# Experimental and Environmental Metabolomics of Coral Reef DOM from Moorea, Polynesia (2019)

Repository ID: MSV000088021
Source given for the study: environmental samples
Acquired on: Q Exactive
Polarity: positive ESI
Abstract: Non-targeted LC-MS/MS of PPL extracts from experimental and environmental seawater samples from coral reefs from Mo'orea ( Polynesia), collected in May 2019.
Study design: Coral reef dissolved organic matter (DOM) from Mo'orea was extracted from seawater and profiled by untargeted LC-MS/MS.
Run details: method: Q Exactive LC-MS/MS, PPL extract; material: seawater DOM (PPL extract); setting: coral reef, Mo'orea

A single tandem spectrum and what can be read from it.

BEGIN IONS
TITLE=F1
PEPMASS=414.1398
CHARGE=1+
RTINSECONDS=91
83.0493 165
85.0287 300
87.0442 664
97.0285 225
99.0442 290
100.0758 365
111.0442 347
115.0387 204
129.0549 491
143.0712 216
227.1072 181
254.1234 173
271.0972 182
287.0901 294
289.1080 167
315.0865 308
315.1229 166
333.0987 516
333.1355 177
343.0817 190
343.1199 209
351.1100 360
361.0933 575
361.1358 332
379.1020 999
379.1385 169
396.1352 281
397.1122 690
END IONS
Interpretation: The ion is C18H24NO10+.
Peaks: 83.0493 C5H7O+ | 85.0287 C4H5O2+ | 87.0442 C4H7O2+ | 97.0285 C5H5O2+ | 99.0442 C5H7O2+ | 111.0442 C6H7O2+ | 115.0387 C5H7O3+ | 129.0549 C6H9O3+ | 143.0712 C7H11O3+ | 227.1072 C15H15O2+ (C3H9NO8 lost) | 271.0972 C16H15O4+ (C2H9NO6 lost) | 289.1080 C16H17O5+ (C2H7NO5 lost) | 315.0865 C17H15O6+ (CH9NO4 lost) | 343.0817 C18H15O7+ (H9NO3 lost) | 379.1020 C18H19O9+ (H2O + NH3 lost) | 397.1122 C18H21O10+ (NH3 lost)
